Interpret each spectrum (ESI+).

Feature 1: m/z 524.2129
strong (>30%): 159.0806 [C11H11O+] 203.0703 [C12H11O3+]
medium (5-30%): 85.0285 [C4H5O2+] 131.0850 [C10H11+] 157.0645 [C11H9O+] 185.0598 [C12H9O2+] 221.0808 [C12H13O4+] 233.0812 [C13H13O4+]
weak (<5%): 173.0597 189.0919
Interpretation: Ion C25H34NO11+, likely [M+NH4]+ of C25H30O11; structure open. Observed at 2.4 min.

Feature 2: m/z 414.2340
strong (>30%): 85.0285 [C4H5O2+] 97.0285 [C5H5O2+] 127.0389 [C6H7O3+] 133.0495 [C5H9O4+] 145.0495 [C6H9O4+]
medium (5-30%): 91.0391 [C3H7O3+] 109.0284 [C6H5O2+] 115.0390 [C5H7O3+] 163.0600 [C6H11O5+] 241.0711
Interpretation: Ion C17H36NO10+, likely [M+NH4]+ of C17H32O10; structure open. Observed at 2.4 min.
Chance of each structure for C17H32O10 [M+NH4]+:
- hexyl 6-O-pentopyranosylhexopyranoside, CCCCCCOC1OC(COC2OCC(O)C(O)C2O)C(O)C(O)C1O 42%
- 1-Hexanol arabinosylglucoside, CCCCCCOC1OC(COC2OC(CO)C(O)C2O)C(O)C(O)C1O 9%
- none of these 49%

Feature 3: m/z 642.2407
strong (>30%): 119.0492 [C8H7O+] 131.0492 [C9H7O+] 137.0597 [C8H9O2+] 151.0750 [C9H11O2+] 163.0755 [C10H11O2+] 175.0753 [C11H11O2+] 179.0706 [C10H11O3+] 309.1122 [C19H17O4+]
medium (5-30%): 127.0390 [C6H7O3+] 161.0599 [C10H9O2+]
Interpretation: Ion C29H40NO15+, likely [M+NH4]+ of C29H36O15; structure open. Observed at 2.4 min.
Chance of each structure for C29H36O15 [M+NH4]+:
- COc1cc(C=CCO)ccc1OC(CO)C(O)c1ccc(OC2OC(COC(=O)CC(=O)O)C(O)C(O)C2O)c(OC)c1 (in silico) 6%
- COc1cc(C(OC2OC(COC(=O)CC(=O)O)C(O)C(O)C2O)C(CO)Oc2ccc(C=CCO)cc2OC)ccc1O (in silico) 4%
- none of these 90%

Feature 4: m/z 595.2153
strong (>30%): 595.2149 [precursor]
medium (5-30%): 175.0359 [C8H8NaO3+] 385.1267 399.1411 [C20H24NaO7+ (C10H12O4 lost)]
weak (<5%): 202.0602 [C10H11NaO3+•] 219.0623 [C10H12NaO4+] 237.0247 [C7H9O9+]
Interpretation: Ion C30H36NaO11+, likely [M+Na]+ of C30H36O11; structure open. Observed at 2.6 min.
Chance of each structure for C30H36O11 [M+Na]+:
- COc1cc(C(O)C(CO)Oc2ccc(C(O)C(CO)Oc3ccc(C=CCO)cc3OC)cc2OC)ccc1O (in silico) 13%
- COc1cc(C(O)C(CO)Oc2c(OC)cc(C3Oc4c(O)cc(CCCO)cc4C3CO)cc2OC)ccc1O (in silico) 6%
- COc1cc(C(O)C(CO)Oc2ccc(C3OC(c4ccc(O)c(OC)c4)C(CO)C3CO)cc2OC)ccc1O 3%
- COc1ccc(C(O)C(CO)Oc2c(OC)cc(C3Oc4c(O)cc(CCCO)cc4C3CO)cc2OC)cc1O 3%
- none of these 75%

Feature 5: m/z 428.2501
strong (>30%): 85.0285 [C4H5O2+] 97.0285 [C5H5O2+] 115.0389 [C5H7O3+] 127.0391 [C6H7O3+] 133.0495 [C5H9O4+] 145.0496 [C6H9O4+]
medium (5-30%): 91.0391 [C3H7O3+] 109.0283 [C6H5O2+] 163.0602 [C6H11O5+] 223.0597 [C11H11O5+]
Interpretation: Ion C18H38NO10+, likely [M+NH4]+ of C18H34O10; structure open. Class: Fatty Acyls. Observed at 2.7 min.

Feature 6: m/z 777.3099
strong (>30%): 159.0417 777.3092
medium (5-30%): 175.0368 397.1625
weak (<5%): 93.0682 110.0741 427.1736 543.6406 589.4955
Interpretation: Not annotated. Observed at 2.9 min.

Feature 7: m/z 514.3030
strong (>30%): 253.1950 [C19H25+] 271.2052 [C19H27O+] 299.2003 317.2109 [C20H29O3+ (C6H15NO6 lost)]
medium (5-30%): 85.0285 [C4H5O2+] 145.1007 [C11H13+] 159.1169 [C12H15+] 185.1326 [C14H17+] 211.1479 [C16H19+] 255.2099 [C19H27+]
Interpretation: Level 3: related to the [M+NH4]+ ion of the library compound, CC1(CCOC2OC(CO)C(O)C(O)C2O)CCC23OC2(C1)C(O)CC1C(C)(C(=O)O)CCCC13C, with -H2O (-18.0106 Da). That gives C26H44NO9+. Treat the relationship as a lead only. Observed at 3.0 min.

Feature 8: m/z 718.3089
strong (>30%): 137.0597 [C8H9O2+] 367.1541 [C22H23O5+]
medium (5-30%): 219.1016 [C13H15O3+] 261.1110 [C15H17O4+] 379.1547 [C23H23O5+] 381.1717 397.1642 [C23H25O6+] 521.2191
weak (<5%): 259.0970 [C15H15O4+] 503.2051
Interpretation: Ion C36H48NO14+, likely [M+NH4]+ of C36H44O14; structure open. Observed at 3.0 min.

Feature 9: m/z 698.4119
strong (>30%): 325.2152 [C22H29O2+] 343.2271 [C22H31O3+] 367.2262 [C24H31O3+] 385.2374 [C24H33O4+]
medium (5-30%): 113.0960 [C7H13O+] 145.1013 [C11H13+] 147.1171 [C11H15+] 307.2054 [C22H27O+] 403.2466 [C24H35O5+] 483.3083
Interpretation: Ion C36H60NO12+, likely [M+NH4]+ of C36H56O12; structure open. Class: Steroids and steroid derivatives. Observed at 3.0 min.
Chance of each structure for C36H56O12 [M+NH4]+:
- CC(C)(O)C=CC(O)C(C)(O)C1C(O)CC2(C)C3CC=C4C(CC(OC5OC(CO)C(O)C(O)C5O)C(=O)C4(C)C)C3(C)C(=O)CC12C (in silico) 11%
- CC1(C)C(=O)C(OC2OC(CO)C(O)C(O)C2O)CC2C1=CCC1C2(C)C(=O)CC2(C)C(C3(C)OC(C(C)(C)O)CC3O)C(O)CC12C 6%
- CC(=CC1CC(C)(O)C2C(CC3(C)C4C(O)C=C5C(CC(OC6OC(CO)C(O)C(O)C6O)C(O)C5(C)C)C4(C)C(=O)CC23C)O1)CO 4%
- none of these 79%

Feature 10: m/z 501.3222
strong (>30%): 113.0960 [C7H13O+] 483.3084 [C30H43O5+ (H2O lost)]
medium (5-30%): 95.0855 [C7H11+] 123.0804 [C8H11O+] 149.0961 [C10H13O+] 163.1118 [C11H15O+] 167.1068 [C10H15O2+] 185.1168 [C10H17O3+] 189.1267 [C13H17O+] 465.2990 [C30H41O4+ (2 H2O lost)]
Interpretation: The ion is C30H45O6+. Class: Steroids and steroid derivatives. May be an in-source fragment. Observed at 3.2 min.

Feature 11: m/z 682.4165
strong (>30%): 83.0857 [C6H11+] 325.2161 [C22H29O2+] 343.2269 [C22H31O3+] 367.2271 [C24H31O3+] 385.2375 [C24H33O4+] 403.2480 [C24H35O5+] 467.3155
medium (5-30%): 109.1012 [C8H13+] 189.1274 [C13H17O+] 307.2053 [C22H27O+]
Interpretation: Ion C36H60NO11+, likely [M+NH4]+ of C36H56O11; structure open. Observed at 3.2 min.

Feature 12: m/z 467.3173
strong (>30%): 109.1012 [C8H13+] 151.1118 [C10H15O+] 467.3169 [precursor]
medium (5-30%): 81.0700 [C6H9+] 95.0493 [C6H7O+] 107.0857 [C8H11+] 109.0649 [C7H9O+] 123.1168 [C9H15+] 147.1169 [C11H15+] 189.1273 [C13H17O+]
Interpretation: The ion is C30H43O4+. May be an in-source fragment. Co-elutes with scan 11, which gives this ion as a fragment: possibly formed in the source. Observed at 3.2 min.

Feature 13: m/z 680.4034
strong (>30%): 81.0700 [C6H9+] 147.1169 [C11H15+] 189.1274 [C13H17O+] 325.2151 [C22H29O2+] 367.2254 [C24H31O3+] 385.2380 [C24H33O4+] 465.2999 483.3102 [C30H43O5+ (C6H15NO6 lost)]
medium (5-30%): 307.2067 [C22H27O+] 343.2268 [C22H31O3+]
Interpretation: Ion C36H58NO11+, likely [M+NH4]+ of C36H54O11; structure open. Class: Steroids and steroid derivatives. Observed at 3.2 min.

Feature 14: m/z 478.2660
strong (>30%): 85.0285 [C4H5O2+] 93.0699 [C7H9+] 97.0285 [C5H5O2+] 107.0855 [C8H11+] 121.1013 [C9H13+] 149.1325 [C11H17+]
medium (5-30%): 115.0392 [C5H7O3+] 127.0388 [C6H7O3+] 133.0495 [C5H9O4+] 145.0494 [C6H9O4+]
Interpretation: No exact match. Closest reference: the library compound, CC1(C)C2CC=C(COC3OC(COC4OCC(O)(CO)C4O)C(O)C(O)C3O)C1C2 ([M+NH4]+ 464.2490), shifted by +14.0157 (+CH2). Ion C22H40NO10+, neutral C22H36O10. The link is tentative. Observed at 3.3 min.

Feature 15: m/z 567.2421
strong (>30%): 317.0843 [C11H18NaO9+] 567.2415 [precursor]
medium (5-30%): 273.1461 [C15H22NaO3+]
weak (<5%): 229.0691
Interpretation: Ion C26H40NaO12+, likely [M+Na]+ of C26H40O12; structure open. Observed at 3.3 min.

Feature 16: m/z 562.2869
strong (>30%): 251.1642 [C15H23O3+]
medium (5-30%): 97.0286 [C5H5O2+] 161.1326 [C12H17+] 205.1588 [C14H21O+] 233.1536 [C15H21O2+]
weak (<5%): 85.0285 [C4H5O2+] 115.0389 127.0389 187.1480 347.1849
Interpretation: Ion C26H44NO12+, likely [M+NH4]+ of C26H40O12; structure open. Observed at 3.3 min.

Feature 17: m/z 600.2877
strong (>30%): 85.0285 [C4H5O2+] 97.0284 [C5H5O2+] 105.0182 [C3H5O4+] 109.0285 [C6H5O2+] 127.0389 [C6H7O3+] 231.0501 [C9H11O7+]
medium (5-30%): 81.0338 [C5H5O+] 87.0079 [C3H3O3+] 145.0498 [C6H9O4+] 159.0289 [C6H7O5+]
Interpretation: Ion C25H46NO15+, likely [M+NH4]+ of C25H42O15; structure open. Observed at 3.3 min.

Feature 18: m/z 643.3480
strong (>30%): 95.0491 [C6H7O+] 97.0648 [C6H9O+] 111.0805 [C7H11O+] 135.0804 [C9H11O+] 149.0961 [C10H13O+] 159.1170 [C12H15+] 161.0962 [C11H13O+] 175.1118 [C12H15O+]
medium (5-30%): 133.1011 [C10H13+] 625.3382 [C36H49O9+ (H2O lost)]
Interpretation: The ion is C36H51O10+. Class: Steroids and steroid derivatives. Observed at 3.5 min.

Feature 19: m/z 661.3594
strong (>30%): 95.0492 [C6H7O+] 97.0649 [C6H9O+] 111.0805 [C7H11O+] 123.0800 [C8H11O+] 159.1169 [C12H15+] 161.0962 [C11H13O+] 187.1119 [C13H15O+] 643.3475 [C36H51O10+ (H2O lost)]
medium (5-30%): 137.0962 [C9H13O+] 171.1170 [C13H15+]
Interpretation: Level 3: related to the [M+H-H2O]+ ion of 3-Epi-Isocucurbitacin D, CC(C)(O)C=CC(=O)C(C)(O)C1C(O)CC2(C)C3CC=C4C(CC(=O)C(O)C4(C)C)C3(C)C(=O)CC12C, with +C6H10O5 (+162.0528 Da). Ion formula C36H53O11+. Treat the relationship as a lead only. Observed at 3.5 min.

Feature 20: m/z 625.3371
strong (>30%): 95.0492 [C6H7O+] 97.0648 [C6H9O+] 135.0803 [C9H11O+] 625.3378 [precursor]
medium (5-30%): 119.0854 [C9H11+] 123.0809 [C8H11O+] 149.0961 [C10H13O+] 161.0956 [C11H13O+] 175.1114 [C12H15O+] 559.3060 [C35H43O6+ (CH6O3 lost)]
Interpretation: The ion is C36H49O9+. Observed at 3.5 min.

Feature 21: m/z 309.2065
strong (>30%): 95.0855 [C7H11+] 107.0855 [C8H11+] 291.1948 [C18H27O3+ (H2O lost)]
medium (5-30%): 79.0545 [C6H7+] 93.0698 [C7H9+] 105.0698 [C8H9+] 159.1018 [C8H15O3+ (C10H14O lost)] 173.1326 [C13H17+ (C5H12O4 lost)] 237.1488 [C14H21O3+ (C4H8O lost)] 263.1997 [C17H27O2+ (CH2O2 lost)]
Interpretation: The ion is C18H29O4+. Observed at 3.5 min.

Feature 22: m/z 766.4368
strong (>30%): 463.2838 481.2950 [C30H41O5+] 766.4379 [precursor]
medium (5-30%): 95.0491 [C6H7O+] 111.0805 [C7H11O+] 123.0806 [C8H11O+] 175.1119 [C12H15O+] 189.1273 [C13H17O+] 241.1588 [C17H21O+] 499.3060 [C30H43O6+]
Interpretation: Level 3: related to the [M+NH4]+ ion of Cucurbitacin B 2-O-beta-D-glucoside, CC(=O)OC(C)(C)C=CC(=O)C(C)(O)C1C(O)CC2(C)C3CC=C4C(CC(OC5OC(CO)C(O)C(O)C5O)C(=O)C4(C)C)C3(C)C(=O)CC12C, with +C2H4 (+28.0313 Da). That gives C40H60O13 ([M+NH4]+). Treat the relationship as a lead only. Observed at 3.7 min.

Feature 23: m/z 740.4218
strong (>30%): 113.0961 [C7H13O+] 465.2999 483.3105 [C30H43O5+] 501.3209 [C30H45O6+]
medium (5-30%): 95.0856 [C7H11+] 123.0804 [C8H11O+] 149.0962 [C10H13O+] 167.1067 [C10H15O2+] 189.1274 [C13H17O+] 241.1587 [C17H21O+]
Interpretation: Ion C38H62NO13+, likely [M+NH4]+ of C38H58O13; structure open. Observed at 3.7 min.
Chance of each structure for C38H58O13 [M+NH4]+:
- Arvenin II, CC(=O)OC(C)(C)CCC(=O)C(C)(O)C1C(O)CC2(C)C3CC=C4C(CC(OC5OC(CO)C(O)C(O)C5O)C(=O)C4(C)C)C3(C)C(=O)CC12C 26%
- none of these 74%

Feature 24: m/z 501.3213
strong (>30%): 113.0961 [C7H13O+]
medium (5-30%): 95.0856 [C7H11+] 123.0805 [C8H11O+] 141.0911 [C8H13O2+] 149.0961 [C10H13O+] 163.1118 [C11H15O+] 167.1068 [C10H15O2+] 189.1271 [C13H17O+] 465.3008 [C30H41O4+ (2 H2O lost)] 483.3110 [C30H43O5+ (H2O lost)]
Interpretation: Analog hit: Cucurbitacin IIb | CC(C)(O)CCC(=O)C(C)(O)C1C(O)CC2(C)C3CC=C4C(CC(O)C(O)C4(C)C)C3(C)C(=O)CC12C | [M+H-H2O]+ | delta -2.0157 | -H2. That gives C30H45O6+. The link is tentative. May be an in-source fragment of scan 23. Observed at 3.8 min.

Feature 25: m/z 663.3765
strong (>30%): 113.0962 [C7H13O+]
medium (5-30%): 95.0856 [C7H11+] 123.0802 [C8H11O+] 147.1170 [C11H15+] 167.1072 [C10H15O2+] 189.1280 [C13H17O+] 405.2808 [C28H37O2+] 441.3036 [C21H45O9+] 465.2987 [C30H41O4+ (C6H14O7 lost)] 483.3080 [C30H43O5+ (C6H12O6 lost)]
Interpretation: The ion is C36H55O11+. Class: Steroids and steroid derivatives. Observed at 3.8 min.

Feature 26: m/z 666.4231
strong (>30%): 109.1013 [C8H13+] 243.1748 [C17H23O+] 327.2317 [C22H31O2+] 369.2419 [C24H33O3+] 439.3207 [C29H43O3+] 451.3196 469.3316 [C30H45O4+ (C6H15NO6 lost)]
medium (5-30%): 159.1173 [C12H15+] 195.1380 [C12H19O2+] 487.3436 [C30H47O5+ (C6H13NO5 lost)]
Interpretation: Ion C36H60NO10+, likely [M+NH4]+ of C36H56O10; structure open. Observed at 3.8 min.

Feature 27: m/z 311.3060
strong (>30%): 252.2323 [C16H30NO+ (C3H9N lost)] 311.3055 [precursor]
medium (5-30%): 83.0857 [C6H11+] 167.1431 [C11H19O+ (C8H20N2 lost)]
weak (<5%): 95.0854 107.0853 [C8H11+] 109.1014 [C8H13+] 111.0806 [C7H11O+] 123.1168 149.1322 [C11H17+ (C8H22N2O lost)]
Interpretation: The ion is C19H39N2O+. Observed at 4.0 min.

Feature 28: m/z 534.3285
strong (>30%): 81.0701 [C6H9+] 85.0285 [C4H5O2+] 95.0855 [C7H11+] 97.0285 [C5H5O2+] 121.1012 [C9H13+] 149.1328 [C11H17+]
medium (5-30%): 93.0697 [C7H9+] 109.1014 [C8H13+] 145.0496 [C6H9O4+] 205.1947 [C15H25+]
Interpretation: Ion C26H48NO10+, likely [M+NH4]+ of C26H44O10; structure open. Observed at 4.2 min.
Chance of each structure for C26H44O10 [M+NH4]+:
- CC1CCC(C(C)(C)OC2OC(COC3OCC(O)C(O)C3O)C(O)C(O)C2O)CC2=C1CCC2C 8%
- C=CC(C)(CCC=C(C)CCC=C(C)C)OC1OC(COC2OCC(O)C(O)C2O)C(O)C(O)C1O (in silico) 4%
- none of these 88%

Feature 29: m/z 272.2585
strong (>30%): 254.2479 [C16H32NO+ (H2O lost)] 272.2584 [precursor]
medium (5-30%): 86.0601 [C4H8NO+ (C12H26O lost)] 100.0757 [C5H10NO+ (C11H24O lost)]
weak (<5%): 104.0706 195.1378 255.1590
Interpretation: Ion C16H34NO2+, likely [M+H]+ of C16H33NO2; structure open. Observed at 4.5 min.
Chance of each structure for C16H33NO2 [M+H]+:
- CCCCCCCCCCCCN1CCOC(O)C1 (in silico) 11%
- none of these 89%

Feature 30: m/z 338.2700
strong (>30%): 91.0543 [C7H7+] 210.2220 [C14H28N+ (C6H8O3 lost)] 275.2006 [C18H27O2+ (C2H9NO lost)] 302.2835
medium (5-30%): 81.0698 [C6H9+] 95.0857 [C7H11+] 105.0701 [C8H9+] 119.0856 [C9H11+] 147.1171 [C11H15+ (C9H21NO3 lost)] 246.1989 [C17H26O+•]
Interpretation: The ion is C20H36NO3+. Observed at 5.1 min.

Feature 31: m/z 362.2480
strong (>30%): 172.0757 [C11H10NO+ (C14H22 lost)] 186.0914 [C12H12NO+ (C13H20 lost)] 362.2478 [precursor]
medium (5-30%): 177.1635 [C13H21+ (C12H11NO lost)] 238.1227 [C16H16NO+ (C9H16 lost)]
weak (<5%): 81.0700 [C6H9+] 95.0855 [C7H11+] 167.9946 226.1222 [C15H16NO+ (C10H16 lost)]
Interpretation: The ion is C25H32NO+. Class: Prenol lipids. Observed at 5.2 min.

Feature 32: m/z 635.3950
strong (>30%): 147.0440 [C9H7O2+] 187.1481 [C14H19+] 189.1638 [C14H21+] 201.1638 [C15H21+] 409.3099 [C28H41O2+] 435.3266 [C30H43O2+]
medium (5-30%): 119.0856 [C9H11+] 165.0546 [C9H9O3+] 175.1482 [C13H19+] 407.3315 [C29H43O+]
Interpretation: Ion C39H55O7+, likely [M+H]+ of C39H54O7; structure open. Observed at 5.2 min.

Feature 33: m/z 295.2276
strong (>30%): 81.0701 [C6H9+] 93.0698 [C7H9+] 95.0854 [C7H11+] 99.0804 [C6H11O+ (C12H20O2 lost)] 135.1167 [C10H15+ (C8H16O3 lost)] 179.1431 [C12H19O+ (C6H12O2 lost)] 277.2162 [C18H29O2+ (H2O lost)]
medium (5-30%): 79.0545 [C6H7+] 107.0856 [C8H11+ (C10H20O3 lost)] 121.1013 [C9H13+ (C9H18O3 lost)]
Interpretation: Ion C18H31O3+, likely [M+H]+ of C18H30O3; structure open. Observed at 5.2 min.

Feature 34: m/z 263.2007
strong (>30%): 79.0544 [C6H7+ (C11H20O2 lost)] 81.0337 [C5H5O+ (C12H22O lost)] 81.0700 [C6H9+ (C11H18O2 lost)] 91.0543 [C7H7+ (C10H20O2 lost)] 93.0699 [C7H9+ (C10H18O2 lost)] 95.0856 [C7H11+ (C10H16O2 lost)] 105.0698 [C8H9+ (C9H18O2 lost)] 107.0856 [C8H11+ (C9H16O2 lost)] 133.0645 [C9H9O+ (C8H18O lost)] 263.2003 [precursor]
Interpretation: The ion is C17H27O2+. Observed at 5.3 min.

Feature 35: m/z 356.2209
strong (>30%): 177.0910 [C11H13O2+ (C11H17NO lost)] 200.0706 [C12H10NO2+ (C10H20O lost)] 356.2218 [precursor]
medium (5-30%): 119.0852 [C9H11+] 147.0801 [C10H11O+] 149.0595 [C9H9O2+] 150.0779 151.0815 214.0860 [C13H12NO2+ (C9H18O lost)] 338.2115 [C22H28NO2+ (H2O lost)]
Interpretation: The ion is C22H30NO3+. Class: Pyridines and derivatives. Observed at 5.4 min.

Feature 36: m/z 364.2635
strong (>30%): 172.0756 [C11H10NO+ (C14H24 lost)] 364.2630 [precursor]
medium (5-30%): 240.1382 [C16H18NO+ (C9H16 lost)]
weak (<5%): 89.0598
Interpretation: Ion C25H34NO+, likely [M+H]+ of C25H33NO; structure open. Observed at 5.4 min.
Chance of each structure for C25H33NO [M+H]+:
- CC(C)=CCCC(C)=CCCC(C)=CCc1c(C)[nH]c2ccccc2c1=O 46%
- none of these 54%

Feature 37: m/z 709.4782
strong (>30%): 134.9817 [CH5NaO4P+] 597.4852 709.4792 [precursor]
medium (5-30%): 81.0701 [C6H9+] 83.0856 [C6H11+] 95.0856 [C7H11+] 103.0391 [C4H7O3+] 109.1012 [C8H13+] 184.0734 [C9H12O4+•] 575.5034
Interpretation: Ion C38H71NaO8P+, likely [M+Na]+ of C38H71O8P; structure open. Class: Glycerophospholipids. Observed at 5.6 min.
Chance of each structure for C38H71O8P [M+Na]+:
- CCCCCC=CCC=CCCCCCCCC(=O)OC(COC(=O)CCCCCCCCCCCCCCC)COP(=O)(O)OC 30%
- CCCCCC=CCC=CCCCCCCCC(=O)OCC(COP(=O)(O)OC)OC(=O)CCCCCCCCCCCCCCC (in silico) 5%
- CCCCCCC=CCC=CCCCCCCCC(=O)OC(COC(=O)CCCCCCCCCCCCCC)COP(=O)(O)OC 4%
- CCCCCC=CCC=CCCCCCCCCCC(=O)OC(COC(=O)CCCCCCCCCCCCC)COP(=O)(O)OC 3%
- none of these 58%

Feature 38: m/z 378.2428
strong (>30%): 188.0706 [C11H10NO2+ (C14H22 lost)] 202.0862 [C12H12NO2+ (C13H20 lost)] 378.2427 [precursor]
medium (5-30%): 95.0856 [C7H11+] 134.0601 [C8H8NO+] 254.1176 [C16H16NO2+ (C9H16 lost)]
weak (<5%): 107.0855 [C8H11+] 121.1013 [C9H13+] 177.1641 [C13H21+] 185.0841
Interpretation: The ion is C25H32NO2+. Observed at 5.7 min.

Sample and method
Organism: Cucumis melo
MS platform: q-exactive
Material: root
Treatment: untreated seeds (control)
Time: 45 days plant
Dataset: Bacterized plants 2 - control and 3610
